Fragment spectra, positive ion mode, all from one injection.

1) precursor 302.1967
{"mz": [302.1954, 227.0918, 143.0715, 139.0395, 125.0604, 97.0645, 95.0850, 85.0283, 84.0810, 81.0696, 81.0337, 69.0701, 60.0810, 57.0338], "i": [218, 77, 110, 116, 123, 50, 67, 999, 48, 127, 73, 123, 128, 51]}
acylcarnitine; CAR 8:1;O; C15H27NO5; [M+H]+. tR 3.9 min.
Peak formulas, by exact mass: m/z 57.0338 C3H5O+; m/z 60.0810 C3H10N+; m/z 69.0701 C5H9+; m/z 81.0337 C5H5O+; m/z 81.0696 C6H9+; m/z 84.0810 C5H10N+; m/z 85.0283 C4H5O2+; m/z 95.0850 C7H11+; m/z 97.0645 C6H9O+; m/z 125.0604 C7H9O2+; m/z 139.0395 C7H7O3+; m/z 143.0715 C7H11O3+; m/z 302.1954 C15H28NO5+ (precursor)

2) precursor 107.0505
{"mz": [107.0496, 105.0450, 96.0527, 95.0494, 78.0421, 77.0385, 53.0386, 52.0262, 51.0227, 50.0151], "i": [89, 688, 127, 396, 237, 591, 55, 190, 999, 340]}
Composition C7H7O+; not identified further. (p = 1.00). tR 3.9 min.
Peak formulas, by exact mass: m/z 51.0227 C4H3+ (loss of C3H4O); m/z 53.0386 C4H5+ (loss of C3H2O); m/z 77.0385 C6H5+ (loss of CH2O)

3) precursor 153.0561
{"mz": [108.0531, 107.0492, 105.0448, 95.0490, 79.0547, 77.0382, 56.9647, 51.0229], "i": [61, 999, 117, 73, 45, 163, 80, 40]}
Likely formula C8H8O3 ([M+H]+, ion C8H9O3+). (p = 0.89). tR 4.0 min.
Peak formulas, by exact mass: m/z 51.0229 C4H3+; m/z 77.0382 C6H5+ (loss of C2H4O3); m/z 79.0547 C6H7+ (loss of C2H2O3); m/z 95.0490 C6H7O+ (loss of C2H2O2); m/z 107.0492 C7H7O+ (loss of CH2O2)

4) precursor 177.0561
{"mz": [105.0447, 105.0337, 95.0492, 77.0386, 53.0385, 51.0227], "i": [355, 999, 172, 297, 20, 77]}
Composition C10H9O3+; not identified further. (p = 0.99). tR 4.0 min.
Peak formulas, by exact mass: m/z 51.0227 C4H3+; m/z 77.0386 C6H5+; m/z 95.0492 C6H7O+ (loss of C4H2O2); m/z 105.0337 C7H5O+ (loss of C3H4O2)

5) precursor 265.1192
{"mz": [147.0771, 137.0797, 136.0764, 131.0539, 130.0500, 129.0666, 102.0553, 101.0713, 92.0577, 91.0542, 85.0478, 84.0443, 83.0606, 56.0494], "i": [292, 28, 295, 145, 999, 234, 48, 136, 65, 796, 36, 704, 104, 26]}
Neutral formula C13H16N2O4 ([M+H]+); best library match Phenylacetylglutamine, SMILES N=C(O)CCC(N=C(O)Cc1ccccc1)C(=O)O. (Organic acids and derivatives > Carboxylic acids and derivatives). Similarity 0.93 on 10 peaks. tR 4.0 min.
Peak formulas, by exact mass: m/z 56.0494 C3H6N+; m/z 83.0606 C4H7N2+; m/z 84.0443 C4H6NO+; m/z 91.0542 C7H7+ benzyl/tropylium; m/z 101.0713 C4H9N2O+; m/z 102.0553 C4H8NO2+; m/z 129.0666 C5H9N2O2+; m/z 130.0500 C5H8NO3+ from *C(CCC(=N)O)C(=O)O; m/z 136.0764 C8H10NO+ from *N=C(O)Cc1ccccc1; m/z 147.0771 C5H11N2O3+

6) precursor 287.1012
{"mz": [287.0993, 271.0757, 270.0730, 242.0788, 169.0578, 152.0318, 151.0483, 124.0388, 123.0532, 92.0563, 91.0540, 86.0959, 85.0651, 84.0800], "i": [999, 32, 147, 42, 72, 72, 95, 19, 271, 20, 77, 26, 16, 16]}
[M+Na]+ of C13H16N2O4. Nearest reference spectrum Phenylacetylglutamine, c1(CC(O)=NC(CCC(=N)O)C(=O)O)ccccc1; the fit is partial, so an isomer is as likely. Compound class: Carboxylic acids and derivatives. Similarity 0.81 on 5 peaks. tR 4.0 min.
Peak formulas, by exact mass: m/z 123.0532 C4H8N2NaO+; m/z 151.0483 C5H8N2NaO2+; m/z 152.0318 C5H7NNaO3+; m/z 169.0578 C5H10N2NaO3+; m/z 270.0730 C13H13NNaO4+ (loss of NH3); m/z 287.0993 C13H16N2NaO4+ (precursor)

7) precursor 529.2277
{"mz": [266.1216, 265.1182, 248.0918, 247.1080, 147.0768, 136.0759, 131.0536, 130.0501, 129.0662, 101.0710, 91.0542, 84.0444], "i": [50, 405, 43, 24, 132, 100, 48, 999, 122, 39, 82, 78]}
Composition C26H33N4O8+; not identified further. Likely class: Carboxylic acids and derivatives. (p = 1.00). tR 4.1 min.
Peak formulas, by exact mass: m/z 84.0444 C4H6NO+; m/z 91.0542 C7H7+; m/z 129.0662 C5H9N2O2+; m/z 130.0501 C5H8NO3+; m/z 136.0759 C8H10NO+; m/z 147.0768 C5H11N2O3+; m/z 248.0918 C13H14NO4+; m/z 265.1182 C13H17N2O4+
Possible structures for C13H16N2O4 [2M+H]+ (probability): Phenylacetylglutamine, NC(=O)CCC(NC(=O)Cc1ccccc1)C(=O)O, p=30%; something else, p=70%

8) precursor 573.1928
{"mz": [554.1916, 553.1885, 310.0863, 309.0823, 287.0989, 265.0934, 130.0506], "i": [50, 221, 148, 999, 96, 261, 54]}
Unassigned. tR 4.1 min.

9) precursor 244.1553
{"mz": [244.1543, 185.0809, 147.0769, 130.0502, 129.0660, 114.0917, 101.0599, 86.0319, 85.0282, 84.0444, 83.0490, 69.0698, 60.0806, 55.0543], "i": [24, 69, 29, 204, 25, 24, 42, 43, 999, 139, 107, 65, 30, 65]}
Fragments are those of a acylcarnitine. Mass fits CAR 5:1, C12H21NO4, as [M+H]+. tR 4.2 min.
Peak formulas, by exact mass: m/z 55.0543 C4H7+; m/z 69.0698 C5H9+; m/z 83.0490 C5H7O+; m/z 84.0444 C4H6NO+; m/z 85.0282 C4H5O2+; m/z 101.0599 C5H9O2+; m/z 130.0502 C5H8NO3+; m/z 185.0809 C9H13O4+ (loss of C3H9N); m/z 244.1543 C12H22NO4+ (precursor)

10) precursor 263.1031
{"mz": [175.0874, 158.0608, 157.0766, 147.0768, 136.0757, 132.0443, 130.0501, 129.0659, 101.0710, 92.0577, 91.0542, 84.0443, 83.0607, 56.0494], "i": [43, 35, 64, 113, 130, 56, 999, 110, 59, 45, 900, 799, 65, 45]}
Composition C13H15N2O4+; not identified further. Likely class: Carboxylic acids and derivatives. (p = 0.96). tR 4.2 min.
Peak formulas, by exact mass: m/z 56.0494 C3H6N+; m/z 83.0607 C4H7N2+; m/z 84.0443 C4H6NO+; m/z 91.0542 C7H7+; m/z 101.0710 C4H9N2O+; m/z 129.0659 C5H9N2O2+; m/z 130.0501 C5H8NO3+; m/z 132.0443 C8H6NO+; m/z 136.0757 C8H10NO+; m/z 147.0768 C5H11N2O3+; m/z 157.0766 C10H9N2+; m/z 175.0874 C10H11N2O+ (loss of C3H4O3)

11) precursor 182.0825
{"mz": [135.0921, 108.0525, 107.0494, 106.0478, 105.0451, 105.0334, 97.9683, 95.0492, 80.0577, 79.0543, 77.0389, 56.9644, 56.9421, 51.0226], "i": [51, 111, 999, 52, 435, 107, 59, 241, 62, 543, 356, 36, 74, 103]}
Composition C9H12NO3+; not identified further. (p = 1.00). tR 4.3 min.
Peak formulas, by exact mass: m/z 51.0226 C4H3+; m/z 77.0389 C6H5+; m/z 79.0543 C6H7+; m/z 95.0492 C6H7O+ (loss of C3H5NO2); m/z 105.0334 C7H5O+ (loss of C2H7NO2); m/z 107.0494 C7H7O+ (loss of C2H5NO2)

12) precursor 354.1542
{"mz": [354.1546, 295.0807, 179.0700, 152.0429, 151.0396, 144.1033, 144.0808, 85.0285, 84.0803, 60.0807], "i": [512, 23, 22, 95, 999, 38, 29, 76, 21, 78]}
Composition C17H24NO7+; not identified further. (p = 0.98). tR 4.6 min.
Peak formulas, by exact mass: m/z 60.0807 C3H10N+; m/z 85.0285 C4H5O2+; m/z 151.0396 C8H7O3+; m/z 354.1546 C17H24NO7+ (precursor)

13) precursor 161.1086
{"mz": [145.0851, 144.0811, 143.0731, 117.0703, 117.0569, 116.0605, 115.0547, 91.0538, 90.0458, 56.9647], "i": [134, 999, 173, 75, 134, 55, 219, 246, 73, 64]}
C10H12N2, [M+H]+: Tryptamine or an isomer (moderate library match). NCCc1c[nH]c2ccccc12 Alternative with the same formula: Anatabine (C1=CCC(c2cccnc2)NC1). Compound class: Indoles and derivatives. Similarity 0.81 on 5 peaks. tR 4.6 min.
Peak formulas, by exact mass: m/z 91.0538 C7H7+ (loss of C3H6N2); m/z 115.0547 C9H7+ (loss of CH6N2); m/z 117.0703 C9H9+ (loss of CH4N2); m/z 144.0811 C10H10N+ (loss of NH3)

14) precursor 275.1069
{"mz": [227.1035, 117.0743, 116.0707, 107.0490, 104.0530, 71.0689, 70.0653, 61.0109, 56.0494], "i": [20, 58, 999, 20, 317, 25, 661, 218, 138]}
Likely formula C11H18N2O4S ([M+H]+, ion C11H19N2O4S+). Likely class: Carboxylic acids and derivatives. (p = 1.00). tR 4.9 min.
Peak formulas, by exact mass: m/z 56.0494 C3H6N+; m/z 61.0109 C2H5S+; m/z 70.0653 C4H8N+; m/z 104.0530 C4H10NS+; m/z 116.0707 C5H10NO2+
Possible structures for C11H18N2O4S [M+H]+ (probability): CSCCC(NC=O)C(=O)N1CCCC1C(=O)O (in silico), p=23%; something else, p=77%

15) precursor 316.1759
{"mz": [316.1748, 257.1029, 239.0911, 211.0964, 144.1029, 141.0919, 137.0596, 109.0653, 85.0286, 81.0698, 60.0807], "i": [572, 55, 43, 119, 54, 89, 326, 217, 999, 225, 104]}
[M+H]+ of CAR 8:2;O2, C15H25NO6 (rule-based lipid annotation). tR 5.0 min.
Peak formulas, by exact mass: m/z 60.0807 C3H10N+; m/z 81.0698 C6H9+; m/z 85.0286 C4H5O2+; m/z 109.0653 C7H9O+; m/z 137.0596 C8H9O2+; m/z 141.0919 C8H13O2+; m/z 144.1029 C7H14NO2+; m/z 211.0964 C11H15O4+; m/z 239.0911 C12H15O5+ (loss of C3H11NO); m/z 257.1029 C12H17O6+ (loss of C3H9N); m/z 316.1748 C15H26NO6+ (precursor)

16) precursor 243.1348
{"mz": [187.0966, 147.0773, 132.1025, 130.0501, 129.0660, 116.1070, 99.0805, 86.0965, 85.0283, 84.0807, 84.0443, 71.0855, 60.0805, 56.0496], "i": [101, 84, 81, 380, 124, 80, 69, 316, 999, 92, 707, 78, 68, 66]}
Composition C11H19N2O4+; not identified further. (p = 0.99). tR 5.0 min.
Peak formulas, by exact mass: m/z 56.0496 C3H6N+; m/z 60.0805 C3H10N+; m/z 71.0855 C5H11+; m/z 84.0443 C4H6NO+; m/z 84.0807 C5H10N+; m/z 85.0283 C4H5O2+; m/z 86.0965 C5H12N+; m/z 99.0805 C6H11O+; m/z 116.1070 C6H14NO+; m/z 129.0660 C5H9N2O2+; m/z 130.0501 C5H8NO3+; m/z 132.1025 C6H14NO2+; m/z 147.0773 C5H11N2O3+ (loss of C6H8O); m/z 187.0966 C9H15O4+ (loss of C2H4N2)
Possible structures for C11H18N2O4 [M+H]+ (probability): 5-amino-2-(hex-2-enoylamino)-5-oxopentanoic acid, CCCC=CC(=O)NC(CCC(N)=O)C(=O)O (in silico), p=11%; something else, p=89%

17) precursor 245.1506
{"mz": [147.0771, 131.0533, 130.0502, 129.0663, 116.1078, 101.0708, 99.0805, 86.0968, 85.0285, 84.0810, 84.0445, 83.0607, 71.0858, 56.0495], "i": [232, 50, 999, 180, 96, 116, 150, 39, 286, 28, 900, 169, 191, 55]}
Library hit: CCCCCC(=O)NC(CCC(N)=O)C(=O)O; C11H20N2O4; [M+H]+. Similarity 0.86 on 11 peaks. tR 5.0 min.
Peak formulas, by exact mass: m/z 71.0858 C5H11+ from *CCCCC; m/z 83.0607 C4H7N2+; m/z 84.0445 C4H6NO+; m/z 99.0805 C6H11O+ from *C(=O)CCCCC; m/z 101.0708 C4H9N2O+; m/z 116.1078 C6H14NO+ from *NC(=O)CCCCC; m/z 129.0663 C5H9N2O2+; m/z 130.0502 C5H8NO3+ from *C(CCC(N)=O)C(=O)O; m/z 147.0771 C5H11N2O3+ from *NC(CCC(N)=O)C(=O)O

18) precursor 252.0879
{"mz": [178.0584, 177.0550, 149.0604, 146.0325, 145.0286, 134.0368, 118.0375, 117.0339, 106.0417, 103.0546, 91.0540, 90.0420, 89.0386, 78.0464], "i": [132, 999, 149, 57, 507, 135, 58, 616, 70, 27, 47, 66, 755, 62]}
Composition C12H14NO5+; not identified further. (p = 0.99). tR 5.0 min.
Peak formulas, by exact mass: m/z 89.0386 C7H5+; m/z 91.0540 C7H7+; m/z 117.0339 C8H5O+; m/z 145.0286 C9H5O2+; m/z 149.0604 C9H9O2+; m/z 177.0550 C10H9O3+ (loss of C2H5NO2)

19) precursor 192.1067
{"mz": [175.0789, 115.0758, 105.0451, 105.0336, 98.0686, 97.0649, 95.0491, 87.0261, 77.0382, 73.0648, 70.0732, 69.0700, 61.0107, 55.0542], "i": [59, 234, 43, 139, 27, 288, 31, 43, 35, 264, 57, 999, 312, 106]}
Composition C8H18NO2S+; not identified further. (p = 0.93). tR 5.3 min.
Peak formulas, by exact mass: m/z 55.0542 C4H7+; m/z 61.0107 C2H5S+; m/z 69.0700 C5H9+; m/z 73.0648 C4H9O+; m/z 87.0261 C4H7S+; m/z 97.0649 C6H9O+ (loss of C2H9NOS); m/z 115.0758 C6H11O2+ (loss of C2H7NS); m/z 175.0789 C8H15O2S+ (loss of NH3)

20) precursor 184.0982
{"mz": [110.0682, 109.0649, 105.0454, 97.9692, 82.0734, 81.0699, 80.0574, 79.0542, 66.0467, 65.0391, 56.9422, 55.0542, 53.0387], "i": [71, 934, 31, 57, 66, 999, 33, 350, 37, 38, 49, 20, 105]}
Composition C9H14NO3+; not identified further. Likely class: Carboxylic acids and derivatives. (p = 1.00). tR 5.3 min.
Peak formulas, by exact mass: m/z 53.0387 C4H5+; m/z 79.0542 C6H7+; m/z 81.0699 C6H9+; m/z 109.0649 C7H9O+ (loss of C2H5NO2)

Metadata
Organism or sample type: Homo sapiens
Instrument: impact II
Study design: Comparison of full-scan, data-dependent and data-independent acquisition modes in untargeted LC-MS metabolomics. A standard mixture of 134 endogenous metabolites and a human urine sample were analysed at high and low amounts. These runs are reversed-phase positive mode DDA.
Preparation in this study: Standard mixture and urine analysed by reversed-phase LC, positive electrospray ionization, Bruker impact II QTOF, data-dependent acquisition; high and low sample amounts, triplicate injections.
Method: reversed-phase, positive mode
Dose: High concentration
Material: urine
Title: MetaboLights MTBLS1572 - GNPS Comparison of Full-Scan, Data-Dependent, and Data-Independent Acquisition Modes in Liquid Chromatography-Mass Spectrometry Based Untargeted Metabolomics.
